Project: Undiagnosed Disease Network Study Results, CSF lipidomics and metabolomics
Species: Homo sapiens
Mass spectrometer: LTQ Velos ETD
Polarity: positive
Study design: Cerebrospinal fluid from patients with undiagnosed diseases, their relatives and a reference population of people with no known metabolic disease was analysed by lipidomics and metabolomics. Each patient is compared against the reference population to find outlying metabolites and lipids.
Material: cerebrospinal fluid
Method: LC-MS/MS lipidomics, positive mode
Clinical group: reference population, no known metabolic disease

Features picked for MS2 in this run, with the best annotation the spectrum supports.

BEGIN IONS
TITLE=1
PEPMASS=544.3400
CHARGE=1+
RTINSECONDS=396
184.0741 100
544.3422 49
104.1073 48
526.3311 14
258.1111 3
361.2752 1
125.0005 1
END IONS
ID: lysophosphatidylcholine; LPC 20:4; C28H50NO7P; [M+H]+.
Annotated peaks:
104.1073 C5H14NO+
184.0741 C5H15NO4P+
526.3311 C28H49NO6P+ loss of H2O
544.3422 C28H51NO7P+ precursor

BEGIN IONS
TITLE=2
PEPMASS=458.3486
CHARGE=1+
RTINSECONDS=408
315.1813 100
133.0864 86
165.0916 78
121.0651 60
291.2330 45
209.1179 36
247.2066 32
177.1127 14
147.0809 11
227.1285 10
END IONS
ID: C25H48NO6+; most likely C25H44O6 as [M+NH4]+. No structure assigned. Class: Benzene and substituted derivatives. Confidence 1.00.
Annotated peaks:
121.0651 C8H9O+
147.0809 C10H11O+
165.0916 C10H13O2+
209.1179 C12H17O3+
227.1285 C12H19O4+
247.2066 C17H27O+
315.1813 C16H27O6+
Structure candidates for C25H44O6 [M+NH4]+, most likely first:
CCCCCCC(C)(C)c1ccc(OCCOCCOCCOCCOCCO)cc1 (43%)
CCCCCCCCCc1ccc(OCCOCCOCCOCCOCCO)cc1 (11%)
CCCCCC(C)(CC)c1ccc(OCCOCCOCCOCCOCCO)cc1 (4%)
CCC(C)CCC(CC)c1ccc(OCCOCCOCCOCCOCCO)cc1 (4%)
other (38%)

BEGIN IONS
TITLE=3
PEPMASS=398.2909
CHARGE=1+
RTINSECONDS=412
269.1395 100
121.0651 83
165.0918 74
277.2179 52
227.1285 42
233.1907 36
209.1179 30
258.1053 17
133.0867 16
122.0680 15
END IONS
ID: Composition C22H40NO5+; not identified further. Confidence 0.99.
Annotated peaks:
121.0651 C8H9O+
165.0918 C10H13O2+
209.1179 C12H17O3+
227.1285 C12H19O4+
233.1907 C16H25O+
269.1395 C14H21O5+
277.2179 C18H29O2+

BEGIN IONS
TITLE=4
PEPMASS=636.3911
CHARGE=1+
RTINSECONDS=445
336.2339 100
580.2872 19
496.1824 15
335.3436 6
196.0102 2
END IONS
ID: No annotation.

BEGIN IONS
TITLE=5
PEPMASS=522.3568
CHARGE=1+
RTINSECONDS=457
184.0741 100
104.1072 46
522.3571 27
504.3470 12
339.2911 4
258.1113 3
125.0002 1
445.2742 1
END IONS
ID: [M+H]+ of LPC 18:1, C26H52NO7P (rule-based lipid annotation).
Annotated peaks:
104.1072 C5H14NO+
184.0741 C5H15NO4P+
504.3470 C26H51NO6P+ loss of H2O
522.3571 C26H53NO7P+ precursor

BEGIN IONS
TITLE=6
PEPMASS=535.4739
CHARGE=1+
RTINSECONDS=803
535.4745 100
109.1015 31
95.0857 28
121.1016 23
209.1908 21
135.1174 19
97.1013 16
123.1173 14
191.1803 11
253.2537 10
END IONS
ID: Composition C34H63O4+; not identified further. Class: Glycerolipids. Confidence 0.95.
Annotated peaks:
95.0857 C7H11+
97.1013 C7H13+
109.1015 C8H13+
121.1016 C9H13+
123.1173 C9H15+
135.1174 C10H15+
191.1803 C14H23+
209.1908 C14H25O+
253.2537 C17H33O+
535.4745 C34H63O4+ precursor

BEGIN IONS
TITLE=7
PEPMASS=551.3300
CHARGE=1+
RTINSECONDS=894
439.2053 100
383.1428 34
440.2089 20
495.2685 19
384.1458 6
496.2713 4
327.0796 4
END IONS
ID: C34H48O4P+; most likely C34H47O4P as [M+H]+. No structure assigned. Class: Organic phosphoric acids and derivatives. Confidence 0.96.
Annotated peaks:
383.1428 C22H24O4P+
439.2053 C26H32O4P+
495.2685 C30H40O4P+ loss of C4H8
Structure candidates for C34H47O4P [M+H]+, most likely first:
bis(2,4-ditert-butylphenyl) phenyl phosphate, CC(C)(C)c1ccc(OP(=O)(Oc2ccccc2)Oc2ccc(C(C)(C)C)cc2C(C)(C)C)c(C(C)(C)C)c1 (21%)
CC(C)(C)c1ccc(OP(=O)(Oc2ccc(C(C)(C)C)cc2)Oc2ccc(C(C)(C)C)cc2C(C)(C)C)cc1 (in silico) (3%)
other (76%)

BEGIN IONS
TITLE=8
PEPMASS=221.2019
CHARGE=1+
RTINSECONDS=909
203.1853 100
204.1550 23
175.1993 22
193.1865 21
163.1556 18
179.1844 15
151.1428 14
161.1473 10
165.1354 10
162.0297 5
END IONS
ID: No annotation.

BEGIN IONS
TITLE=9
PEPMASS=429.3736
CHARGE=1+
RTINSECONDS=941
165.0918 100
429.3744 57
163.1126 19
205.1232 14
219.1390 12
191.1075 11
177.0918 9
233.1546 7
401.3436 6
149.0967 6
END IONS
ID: Composition C29H49O2+; not identified further. Class: Prenol lipids. Confidence 0.98.
Annotated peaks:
149.0967 C10H13O+
163.1126 C11H15O+
165.0918 C10H13O2+
177.0918 C11H13O2+
191.1075 C12H15O2+
205.1232 C13H17O2+
219.1390 C14H19O2+
233.1546 C15H21O2+
401.3436 C27H45O2+ loss of C2H4
429.3744 C29H49O2+ precursor

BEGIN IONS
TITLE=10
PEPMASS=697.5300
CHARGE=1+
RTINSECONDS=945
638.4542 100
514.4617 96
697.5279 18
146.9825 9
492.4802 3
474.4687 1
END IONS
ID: Lipid SM 32:1;O2 (C37H75N2O6P, [M+Na]+); chains and positions are not fixed. Confidence 0.97.
Annotated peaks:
146.9825 C2H5NaO4P+
638.4542 C34H66NNaO6P+ loss of C3H9N
697.5279 C37H75N2NaO6P+ precursor

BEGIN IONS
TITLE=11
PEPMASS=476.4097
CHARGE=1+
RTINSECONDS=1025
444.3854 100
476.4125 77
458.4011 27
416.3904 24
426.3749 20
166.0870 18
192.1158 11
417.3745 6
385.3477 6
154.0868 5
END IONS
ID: Ion formula probably C30H54NO3+. Confidence 0.63.
Annotated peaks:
154.0868 C8H12NO2+
166.0870 C9H12NO2+
192.1158 C12H16O2+•
385.3477 C27H45O+ loss of C3H9NO2
416.3904 C28H50NO+ loss of C2H4O2
417.3745 C28H49O2+ loss of C2H5NO
426.3749 C29H48NO+ loss of CH6O2
444.3854 C29H50NO2+ loss of CH4O
458.4011 C30H52NO2+ loss of H2O
476.4125 C30H54NO3+ precursor

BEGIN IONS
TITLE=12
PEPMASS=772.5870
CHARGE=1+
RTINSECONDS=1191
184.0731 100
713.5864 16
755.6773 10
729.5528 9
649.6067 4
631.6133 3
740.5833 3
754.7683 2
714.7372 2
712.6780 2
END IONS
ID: Composition C43H83NO8P+; not identified further. Class: Glycerophospholipids. Confidence 1.00.
Annotated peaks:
184.0731 C5H15NO4P+
713.5864 C42H82O6P+ loss of CHNO2
